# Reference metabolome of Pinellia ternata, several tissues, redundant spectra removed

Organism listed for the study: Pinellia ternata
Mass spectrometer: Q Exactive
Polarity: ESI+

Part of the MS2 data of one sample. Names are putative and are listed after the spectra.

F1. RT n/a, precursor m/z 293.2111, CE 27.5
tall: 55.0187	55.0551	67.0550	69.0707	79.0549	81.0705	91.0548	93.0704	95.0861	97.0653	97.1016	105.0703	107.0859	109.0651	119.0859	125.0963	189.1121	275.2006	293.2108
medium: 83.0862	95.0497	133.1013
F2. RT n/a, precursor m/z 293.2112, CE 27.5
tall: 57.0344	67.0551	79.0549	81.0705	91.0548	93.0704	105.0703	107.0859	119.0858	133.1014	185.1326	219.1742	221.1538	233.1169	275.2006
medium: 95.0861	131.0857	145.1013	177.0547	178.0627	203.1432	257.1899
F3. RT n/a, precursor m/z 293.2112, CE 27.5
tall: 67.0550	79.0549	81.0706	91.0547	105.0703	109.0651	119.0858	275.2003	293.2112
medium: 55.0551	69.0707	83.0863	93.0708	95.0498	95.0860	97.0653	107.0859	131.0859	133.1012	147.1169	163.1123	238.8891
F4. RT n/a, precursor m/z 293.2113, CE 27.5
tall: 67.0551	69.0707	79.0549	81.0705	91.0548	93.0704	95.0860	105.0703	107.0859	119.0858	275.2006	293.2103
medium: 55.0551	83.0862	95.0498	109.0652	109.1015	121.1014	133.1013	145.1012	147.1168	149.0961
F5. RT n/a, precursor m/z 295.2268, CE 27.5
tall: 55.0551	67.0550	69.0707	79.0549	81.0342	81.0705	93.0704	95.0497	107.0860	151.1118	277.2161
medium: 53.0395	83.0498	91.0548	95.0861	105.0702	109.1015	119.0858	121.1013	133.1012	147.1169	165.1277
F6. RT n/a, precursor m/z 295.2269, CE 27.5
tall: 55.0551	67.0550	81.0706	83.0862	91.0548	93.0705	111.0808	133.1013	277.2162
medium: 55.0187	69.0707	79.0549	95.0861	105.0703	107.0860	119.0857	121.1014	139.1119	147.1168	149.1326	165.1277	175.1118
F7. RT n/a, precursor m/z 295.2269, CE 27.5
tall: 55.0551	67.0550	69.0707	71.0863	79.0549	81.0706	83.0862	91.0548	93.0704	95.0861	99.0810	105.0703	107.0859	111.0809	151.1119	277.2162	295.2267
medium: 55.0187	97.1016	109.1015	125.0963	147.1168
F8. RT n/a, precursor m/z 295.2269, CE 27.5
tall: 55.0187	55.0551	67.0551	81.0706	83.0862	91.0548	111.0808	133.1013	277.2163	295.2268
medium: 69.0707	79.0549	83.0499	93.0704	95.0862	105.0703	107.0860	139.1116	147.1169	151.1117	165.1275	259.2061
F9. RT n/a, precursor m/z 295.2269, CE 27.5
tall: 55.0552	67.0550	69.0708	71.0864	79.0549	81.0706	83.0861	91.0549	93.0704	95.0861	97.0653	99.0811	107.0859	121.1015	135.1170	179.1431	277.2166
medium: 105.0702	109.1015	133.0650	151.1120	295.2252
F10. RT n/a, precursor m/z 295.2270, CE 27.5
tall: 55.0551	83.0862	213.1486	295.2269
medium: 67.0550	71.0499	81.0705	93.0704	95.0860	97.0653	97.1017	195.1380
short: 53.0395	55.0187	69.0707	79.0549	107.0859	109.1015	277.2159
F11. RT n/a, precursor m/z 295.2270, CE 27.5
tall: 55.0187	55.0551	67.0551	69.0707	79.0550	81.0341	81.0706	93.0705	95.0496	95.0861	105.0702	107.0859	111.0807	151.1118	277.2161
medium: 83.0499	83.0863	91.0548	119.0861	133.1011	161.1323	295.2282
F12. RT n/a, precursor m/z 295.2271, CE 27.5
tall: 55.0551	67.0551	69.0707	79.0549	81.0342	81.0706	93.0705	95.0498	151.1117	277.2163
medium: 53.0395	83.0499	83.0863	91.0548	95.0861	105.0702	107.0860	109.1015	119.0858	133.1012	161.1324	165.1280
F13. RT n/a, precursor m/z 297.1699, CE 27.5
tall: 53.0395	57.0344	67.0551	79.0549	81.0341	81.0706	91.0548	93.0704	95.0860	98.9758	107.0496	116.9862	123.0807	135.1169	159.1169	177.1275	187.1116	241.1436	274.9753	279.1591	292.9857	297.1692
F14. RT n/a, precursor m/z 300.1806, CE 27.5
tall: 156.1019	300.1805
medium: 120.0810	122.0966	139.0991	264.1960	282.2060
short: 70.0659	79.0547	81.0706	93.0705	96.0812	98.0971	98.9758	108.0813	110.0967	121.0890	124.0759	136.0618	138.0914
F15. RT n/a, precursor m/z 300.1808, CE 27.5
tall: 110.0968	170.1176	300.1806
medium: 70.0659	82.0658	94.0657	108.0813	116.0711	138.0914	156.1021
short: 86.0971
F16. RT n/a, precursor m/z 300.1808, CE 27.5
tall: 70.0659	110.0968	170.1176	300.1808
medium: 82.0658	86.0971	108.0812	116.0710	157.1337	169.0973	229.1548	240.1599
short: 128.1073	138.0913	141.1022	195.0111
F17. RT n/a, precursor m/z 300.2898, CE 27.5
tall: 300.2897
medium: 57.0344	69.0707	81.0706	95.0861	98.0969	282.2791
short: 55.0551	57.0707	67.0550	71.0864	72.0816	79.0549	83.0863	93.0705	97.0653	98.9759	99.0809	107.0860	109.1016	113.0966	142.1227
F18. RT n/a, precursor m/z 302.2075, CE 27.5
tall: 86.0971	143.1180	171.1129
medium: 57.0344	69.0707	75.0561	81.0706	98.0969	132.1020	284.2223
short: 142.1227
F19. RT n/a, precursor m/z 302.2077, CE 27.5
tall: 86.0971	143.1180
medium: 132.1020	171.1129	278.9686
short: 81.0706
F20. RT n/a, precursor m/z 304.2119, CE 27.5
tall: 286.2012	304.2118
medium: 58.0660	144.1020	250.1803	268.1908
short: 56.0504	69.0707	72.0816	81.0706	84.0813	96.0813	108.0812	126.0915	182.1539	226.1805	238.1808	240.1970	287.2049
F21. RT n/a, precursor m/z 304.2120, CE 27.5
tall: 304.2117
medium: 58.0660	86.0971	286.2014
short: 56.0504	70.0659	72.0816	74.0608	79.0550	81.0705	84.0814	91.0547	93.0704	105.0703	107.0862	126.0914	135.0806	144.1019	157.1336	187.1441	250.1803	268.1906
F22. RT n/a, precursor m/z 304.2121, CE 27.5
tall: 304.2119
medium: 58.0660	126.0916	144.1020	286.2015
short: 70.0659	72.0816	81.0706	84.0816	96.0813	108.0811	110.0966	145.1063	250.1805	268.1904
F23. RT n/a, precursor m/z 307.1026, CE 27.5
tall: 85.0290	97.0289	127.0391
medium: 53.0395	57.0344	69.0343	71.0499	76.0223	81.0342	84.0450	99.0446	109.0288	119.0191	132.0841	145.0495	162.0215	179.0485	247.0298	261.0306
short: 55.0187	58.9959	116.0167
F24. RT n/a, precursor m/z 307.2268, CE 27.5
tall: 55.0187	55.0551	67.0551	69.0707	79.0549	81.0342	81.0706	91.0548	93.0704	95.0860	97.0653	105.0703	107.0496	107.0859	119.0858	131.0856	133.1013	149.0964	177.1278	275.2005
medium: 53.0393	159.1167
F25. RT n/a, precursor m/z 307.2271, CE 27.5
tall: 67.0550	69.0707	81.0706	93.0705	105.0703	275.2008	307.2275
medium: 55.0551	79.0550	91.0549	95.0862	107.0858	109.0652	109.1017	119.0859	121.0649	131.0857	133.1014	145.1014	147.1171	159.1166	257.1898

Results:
F1 (293.2111): Ion formula C18H29O3+; adduct and structure open. Class: Fatty Acyls. (p = 1.00).
Peak assignments: 293.2108 = precursor; 275.2006 = C18H27O2+ loss of H2O; 133.1013 = C10H13+; 125.0963 = C8H13O+; 119.0859 = C9H11+; 109.0651 = C7H9O+; 107.0859 = C8H11+; 105.0703 = C8H9+; 97.1016 = C7H13+; 97.0653 = C6H9O+; 95.0861 = C7H11+; 95.0497 = C6H7O+; 93.0704 = C7H9+; 91.0548 = C7H7+; 83.0862 = C6H11+; 81.0705 = C6H9+; 79.0549 = C6H7+; 69.0707 = C5H9+; 67.0550 = C5H7+; 55.0551 = C4H7+; 55.0187 = C3H3O+
F2 (293.2112): Ion formula C18H29O3+; adduct and structure open.
Peak assignments: 275.2006 = C18H27O2+ loss of H2O; 257.1899 = C18H25O+ loss of 2 H2O; 221.1538 = C14H21O2+ loss of C4H8O; 219.1742 = C15H23O+ loss of C3H6O2; 203.1432 = C14H19O+ loss of C4H10O2; 145.1013 = C11H13+; 133.1014 = C10H13+; 131.0857 = C10H11+; 119.0858 = C9H11+; 107.0859 = C8H11+; 105.0703 = C8H9+; 95.0861 = C7H11+; 93.0704 = C7H9+; 91.0548 = C7H7+; 81.0705 = C6H9+; 79.0549 = C6H7+; 67.0551 = C5H7+; 57.0344 = C3H5O+
F3 (293.2112): Ion formula C18H29O3+; adduct and structure open. Class: Fatty Acyls.
Peak assignments: 293.2112 = precursor; 275.2003 = C18H27O2+ loss of H2O; 163.1123 = C11H15O+; 147.1169 = C11H15+; 133.1012 = C10H13+; 131.0859 = C10H11+; 119.0858 = C9H11+; 109.0651 = C7H9O+; 107.0859 = C8H11+; 105.0703 = C8H9+; 97.0653 = C6H9O+; 95.0860 = C7H11+; 95.0498 = C6H7O+; 93.0708 = C7H9+; 91.0547 = C7H7+; 83.0863 = C6H11+; 81.0706 = C6H9+; 79.0549 = C6H7+; 69.0707 = C5H9+; 67.0550 = C5H7+; 55.0551 = C4H7+
F4 (293.2113): Ion formula C18H29O3+; adduct and structure open. Class: Fatty Acyls. (p = 1.00).
Peak assignments: 293.2103 = precursor; 275.2006 = C18H27O2+ loss of H2O; 149.0961 = C10H13O+; 147.1168 = C11H15+; 145.1012 = C11H13+; 133.1013 = C10H13+; 121.1014 = C9H13+; 119.0858 = C9H11+; 109.1015 = C8H13+; 109.0652 = C7H9O+; 107.0859 = C8H11+; 105.0703 = C8H9+; 95.0860 = C7H11+; 95.0498 = C6H7O+; 93.0704 = C7H9+; 91.0548 = C7H7+; 83.0862 = C6H11+; 81.0705 = C6H9+; 79.0549 = C6H7+; 69.0707 = C5H9+; 67.0551 = C5H7+; 55.0551 = C4H7+
F5 (295.2268): Ion formula C18H31O3+; adduct and structure open.
Peak assignments: 277.2161 = C18H29O2+ loss of H2O; 165.1277 = C11H17O+; 151.1118 = C10H15O+; 147.1169 = C11H15+; 133.1012 = C10H13+; 121.1013 = C9H13+; 119.0858 = C9H11+; 109.1015 = C8H13+; 107.0860 = C8H11+; 105.0702 = C8H9+; 95.0861 = C7H11+; 95.0497 = C6H7O+; 93.0704 = C7H9+; 91.0548 = C7H7+; 83.0498 = C5H7O+; 81.0705 = C6H9+; 81.0342 = C5H5O+; 79.0549 = C6H7+; 69.0707 = C5H9+; 67.0550 = C5H7+; 55.0551 = C4H7+; 53.0395 = C4H5+
F6 (295.2269): Ion formula C18H31O3+; adduct and structure open.
Peak assignments: 277.2162 = C18H29O2+ loss of H2O; 165.1277 = C11H17O+; 149.1326 = C11H17+; 147.1168 = C11H15+; 139.1119 = C9H15O+; 133.1013 = C10H13+; 121.1014 = C9H13+; 119.0857 = C9H11+; 111.0808 = C7H11O+; 107.0860 = C8H11+; 105.0703 = C8H9+; 95.0861 = C7H11+; 93.0705 = C7H9+; 91.0548 = C7H7+; 83.0862 = C6H11+; 81.0706 = C6H9+; 79.0549 = C6H7+; 69.0707 = C5H9+; 67.0550 = C5H7+; 55.0551 = C4H7+; 55.0187 = C3H3O+
F7 (295.2269): Ion formula C18H31O3+; adduct and structure open.
Peak assignments: 295.2267 = precursor; 277.2162 = C18H29O2+ loss of H2O; 151.1119 = C10H15O+; 147.1168 = C11H15+; 125.0963 = C8H13O+; 111.0809 = C7H11O+; 109.1015 = C8H13+; 107.0859 = C8H11+; 105.0703 = C8H9+; 99.0810 = C6H11O+; 97.1016 = C7H13+; 95.0861 = C7H11+; 93.0704 = C7H9+; 91.0548 = C7H7+; 83.0862 = C6H11+; 81.0706 = C6H9+; 79.0549 = C6H7+; 71.0863 = C5H11+; 69.0707 = C5H9+; 67.0550 = C5H7+; 55.0551 = C4H7+; 55.0187 = C3H3O+
F8 (295.2269): Ion formula C18H31O3+; adduct and structure open. (p = 1.00).
Peak assignments: 295.2268 = precursor; 277.2163 = C18H29O2+ loss of H2O; 259.2061 = C18H27O+ loss of 2 H2O; 165.1275 = C11H17O+; 151.1117 = C10H15O+; 147.1169 = C11H15+; 139.1116 = C9H15O+; 133.1013 = C10H13+; 111.0808 = C7H11O+; 107.0860 = C8H11+; 105.0703 = C8H9+; 95.0862 = C7H11+; 93.0704 = C7H9+; 91.0548 = C7H7+; 83.0862 = C6H11+; 83.0499 = C5H7O+; 81.0706 = C6H9+; 79.0549 = C6H7+; 69.0707 = C5H9+; 67.0551 = C5H7+; 55.0551 = C4H7+; 55.0187 = C3H3O+
F9 (295.2269): Ion C18H31O3+, likely [M+H]+ of C18H30O3; structure open. (p = 0.90).
Peak assignments: 295.2252 = precursor; 277.2166 = C18H29O2+ loss of H2O; 179.1431 = C12H19O+; 151.1120 = C10H15O+; 135.1170 = C10H15+; 133.0650 = C9H9O+; 121.1015 = C9H13+; 109.1015 = C8H13+; 107.0859 = C8H11+; 105.0702 = C8H9+; 99.0811 = C6H11O+; 97.0653 = C6H9O+; 95.0861 = C7H11+; 93.0704 = C7H9+; 91.0549 = C7H7+; 83.0861 = C6H11+; 81.0706 = C6H9+; 79.0549 = C6H7+; 71.0864 = C5H11+; 69.0708 = C5H9+; 67.0550 = C5H7+; 55.0552 = C4H7+
F10 (295.2270): Ion formula C18H31O3+; adduct and structure open.
Peak assignments: 295.2269 = precursor; 277.2159 = C18H29O2+ loss of H2O; 213.1486 = C12H21O3+ loss of C6H10; 195.1380 = C12H19O2+; 109.1015 = C8H13+; 107.0859 = C8H11+; 97.1017 = C7H13+; 97.0653 = C6H9O+; 95.0860 = C7H11+; 93.0704 = C7H9+; 83.0862 = C6H11+; 81.0705 = C6H9+; 79.0549 = C6H7+; 71.0499 = C4H7O+; 69.0707 = C5H9+; 67.0550 = C5H7+; 55.0551 = C4H7+; 55.0187 = C3H3O+; 53.0395 = C4H5+
F11 (295.2270): Ion formula C18H31O3+; adduct and structure open.
Peak assignments: 295.2282 = precursor; 277.2161 = C18H29O2+ loss of H2O; 161.1323 = C12H17+; 151.1118 = C10H15O+; 133.1011 = C10H13+; 119.0861 = C9H11+; 111.0807 = C7H11O+; 107.0859 = C8H11+; 105.0702 = C8H9+; 95.0861 = C7H11+; 95.0496 = C6H7O+; 93.0705 = C7H9+; 91.0548 = C7H7+; 83.0863 = C6H11+; 83.0499 = C5H7O+; 81.0706 = C6H9+; 81.0341 = C5H5O+; 79.0550 = C6H7+; 69.0707 = C5H9+; 67.0551 = C5H7+; 55.0551 = C4H7+; 55.0187 = C3H3O+
F12 (295.2271): Ion formula C18H31O3+; adduct and structure open. (p = 1.00).
Peak assignments: 277.2163 = C18H29O2+ loss of H2O; 165.1280 = C11H17O+; 161.1324 = C12H17+; 151.1117 = C10H15O+; 133.1012 = C10H13+; 119.0858 = C9H11+; 109.1015 = C8H13+; 107.0860 = C8H11+; 105.0702 = C8H9+; 95.0861 = C7H11+; 95.0498 = C6H7O+; 93.0705 = C7H9+; 91.0548 = C7H7+; 83.0863 = C6H11+; 83.0499 = C5H7O+; 81.0706 = C6H9+; 81.0342 = C5H5O+; 79.0549 = C6H7+; 69.0707 = C5H9+; 67.0551 = C5H7+; 55.0551 = C4H7+; 53.0395 = C4H5+
F13 (297.1699): Ion formula C16H25O5+; adduct and structure open. (p = 0.98).
Peak assignments: 297.1692 = precursor; 279.1591 = C16H23O4+ loss of H2O; 241.1436 = C13H21O4+ loss of C3H4O; 187.1116 = C13H15O+; 177.1275 = C12H17O+; 159.1169 = C12H15+; 135.1169 = C10H15+; 123.0807 = C8H11O+; 107.0496 = C7H7O+; 95.0860 = C7H11+; 93.0704 = C7H9+; 91.0548 = C7H7+; 81.0706 = C6H9+; 81.0341 = C5H5O+; 79.0549 = C6H7+; 67.0551 = C5H7+; 57.0344 = C3H5O+; 53.0395 = C4H5+
F14 (300.1806): Ion formula C15H26NO5+; adduct and structure open. (p = 1.00).
Peak assignments: 300.1805 = precursor; 156.1019 = C8H14NO2+; 138.0914 = C8H12NO+; 124.0759 = C7H10NO+; 122.0966 = C8H12N+; 120.0810 = C8H10N+; 110.0967 = C7H12N+; 108.0813 = C7H10N+; 98.0971 = C6H12N+; 96.0812 = C6H10N+; 93.0705 = C7H9+; 81.0706 = C6H9+; 79.0547 = C6H7+; 70.0659 = C4H8N+
F15 (300.1808): Ion formula C15H26NO5+; adduct and structure open. (p = 0.99).
Peak assignments: 300.1806 = precursor; 170.1176 = C9H16NO2+; 156.1021 = C8H14NO2+; 138.0914 = C8H12NO+; 116.0711 = C5H10NO2+; 110.0968 = C7H12N+; 108.0813 = C7H10N+; 94.0657 = C6H8N+; 86.0971 = C5H12N+; 82.0658 = C5H8N+; 70.0659 = C4H8N+
F16 (300.1808): Ion formula C15H26NO5+; adduct and structure open. (p = 0.99).
Peak assignments: 300.1808 = precursor; 240.1599 = C13H22NO3+ loss of C2H4O2; 170.1176 = C9H16NO2+; 138.0913 = C8H12NO+; 128.1073 = C7H14NO+; 116.0710 = C5H10NO2+; 110.0968 = C7H12N+; 108.0812 = C7H10N+; 86.0971 = C5H12N+; 82.0658 = C5H8N+; 70.0659 = C4H8N+
F17 (300.2898): Ion formula C18H38NO2+; adduct and structure open.
Peak assignments: 300.2897 = precursor; 282.2791 = C18H36NO+ loss of H2O; 142.1227 = C8H16NO+; 113.0966 = C7H13O+; 109.1016 = C8H13+; 107.0860 = C8H11+; 99.0809 = C6H11O+; 98.0969 = C6H12N+; 97.0653 = C6H9O+; 95.0861 = C7H11+; 93.0705 = C7H9+; 83.0863 = C6H11+; 81.0706 = C6H9+; 79.0549 = C6H7+; 72.0816 = C4H10N+; 71.0864 = C5H11+; 69.0707 = C5H9+; 67.0550 = C5H7+; 57.0707 = C4H9+; 57.0344 = C3H5O+; 55.0551 = C4H7+
F18 (302.2075): Ion C14H28N3O4+, likely [M+H]+ of C14H27N3O4; structure open. (p = 0.97).
Peak assignments: 171.1129 = C8H15N2O2+; 143.1180 = C7H15N2O+; 142.1227 = C8H16NO+; 132.1020 = C6H14NO2+; 98.0969 = C6H12N+; 86.0971 = C5H12N+; 81.0706 = C6H9+; 75.0561 = C2H7N2O+; 69.0707 = C5H9+; 57.0344 = C3H5O+
Chance of each structure for C14H27N3O4 [M+H]+: Gly-Ile-Ile, CCC(C)C(NC(=O)C(NC(=O)CN)C(C)CC)C(=O)O (0.17); Gly-Leu-Ile, CCC(C)C(NC(=O)C(CC(C)C)NC(=O)CN)C(=O)O (0.05); Gly-Ile-Leu, CCC(C)C(NC(=O)CN)C(=O)NC(CC(C)C)C(=O)O (0.04); other (0.74)
F19 (302.2077): Ion C14H28N3O4+, likely [M+H]+ of C14H27N3O4; structure open. (p = 0.94).
Peak assignments: 171.1129 = C8H15N2O2+; 143.1180 = C7H15N2O+; 132.1020 = C6H14NO2+; 86.0971 = C5H12N+; 81.0706 = C6H9+
Chance of each structure for C14H27N3O4 [M+H]+: Gly-Ile-Ile, CCC(C)C(NC(=O)C(NC(=O)CN)C(C)CC)C(=O)O (0.07); Gly-Leu-Ile, CCC(C)C(NC(=O)C(CC(C)C)NC(=O)CN)C(=O)O (0.04); Gly-Ile-Leu, CCC(C)C(NC(=O)CN)C(=O)NC(CC(C)C)C(=O)O (0.03); other (0.86)
F20 (304.2119): Ion C15H30NO5+, likely [M+H]+ of C15H29NO5; structure open.
Peak assignments: 304.2118 = precursor; 286.2012 = C15H28NO4+ loss of H2O; 268.1908 = C15H26NO3+ loss of 2 H2O; 250.1803 = C15H24NO2+ loss of 3 H2O; 240.1970 = C14H26NO2+ loss of CH2O2 + H2O; 238.1808 = C14H24NO2+ loss of CH6O3; 226.1805 = C13H24NO2+ loss of C2H6O3; 182.1539 = C11H20NO+; 144.1020 = C7H14NO2+; 126.0915 = C7H12NO+; 108.0812 = C7H10N+; 96.0813 = C6H10N+; 84.0813 = C5H10N+; 81.0706 = C6H9+; 72.0816 = C4H10N+; 69.0707 = C5H9+; 58.0660 = C3H8N+; 56.0504 = C3H6N+
F21 (304.2120): Ion C15H30NO5+, likely [M+H]+ of C15H29NO5; structure open. (p = 0.93).
Peak assignments: 304.2117 = precursor; 286.2014 = C15H28NO4+ loss of H2O; 268.1906 = C15H26NO3+ loss of 2 H2O; 250.1803 = C15H24NO2+ loss of 3 H2O; 144.1019 = C7H14NO2+; 135.0806 = C9H11O+; 126.0914 = C7H12NO+; 107.0862 = C8H11+; 105.0703 = C8H9+; 93.0704 = C7H9+; 91.0547 = C7H7+; 86.0971 = C5H12N+; 84.0814 = C5H10N+; 81.0705 = C6H9+; 79.0550 = C6H7+; 74.0608 = C3H8NO+; 72.0816 = C4H10N+; 70.0659 = C4H8N+; 58.0660 = C3H8N+; 56.0504 = C3H6N+
F22 (304.2121): Ion C15H30NO5+, likely [M+H]+ of C15H29NO5; structure open.
Peak assignments: 304.2119 = precursor; 286.2015 = C15H28NO4+ loss of H2O; 268.1904 = C15H26NO3+ loss of 2 H2O; 250.1805 = C15H24NO2+ loss of 3 H2O; 144.1020 = C7H14NO2+; 126.0916 = C7H12NO+; 110.0966 = C7H12N+; 108.0811 = C7H10N+; 96.0813 = C6H10N+; 84.0816 = C5H10N+; 81.0706 = C6H9+; 72.0816 = C4H10N+; 70.0659 = C4H8N+; 58.0660 = C3H8N+
F23 (307.1026): Ion formula C12H19O9+; adduct and structure open.
Peak assignments: 145.0495 = C6H9O4+; 127.0391 = C6H7O3+; 109.0288 = C6H5O2+; 99.0446 = C5H7O2+; 97.0289 = C5H5O2+; 85.0290 = C4H5O2+; 81.0342 = C5H5O+; 71.0499 = C4H7O+; 69.0343 = C4H5O+; 57.0344 = C3H5O+; 55.0187 = C3H3O+; 53.0395 = C4H5+
F24 (307.2268): Ion formula C19H31O3+; adduct and structure open. (p = 1.00).
Peak assignments: 275.2005 = C18H27O2+ loss of CH4O; 177.1278 = C12H17O+; 159.1167 = C12H15+; 149.0964 = C10H13O+; 133.1013 = C10H13+; 131.0856 = C10H11+; 119.0858 = C9H11+; 107.0859 = C8H11+; 107.0496 = C7H7O+; 105.0703 = C8H9+; 97.0653 = C6H9O+; 95.0860 = C7H11+; 93.0704 = C7H9+; 91.0548 = C7H7+; 81.0706 = C6H9+; 81.0342 = C5H5O+; 79.0549 = C6H7+; 69.0707 = C5H9+; 67.0551 = C5H7+; 55.0551 = C4H7+; 55.0187 = C3H3O+; 53.0393 = C4H5+
Chance of each structure for C19H30O3 [M+H]+: CCC=CCC1C(=O)C=CC1CCCCCCCC(=O)OC (0.10); other (0.90)
F25 (307.2271): Ion formula C19H31O3+; adduct and structure open. (p = 1.00).
Peak assignments: 307.2275 = precursor; 275.2008 = C18H27O2+ loss of CH4O; 257.1898 = C18H25O+ loss of CH6O2; 159.1166 = C12H15+; 147.1171 = C11H15+; 145.1014 = C11H13+; 133.1014 = C10H13+; 131.0857 = C10H11+; 121.0649 = C8H9O+; 119.0859 = C9H11+; 109.1017 = C8H13+; 109.0652 = C7H9O+; 107.0858 = C8H11+; 105.0703 = C8H9+; 95.0862 = C7H11+; 93.0705 = C7H9+; 91.0549 = C7H7+; 81.0706 = C6H9+; 79.0550 = C6H7+; 69.0707 = C5H9+; 67.0550 = C5H7+; 55.0551 = C4H7+
Chance of each structure for C19H30O3 [M+H]+: CCC=CCC1C(=O)C=CC1CCCCCCCC(=O)OC (0.10); other (0.90)
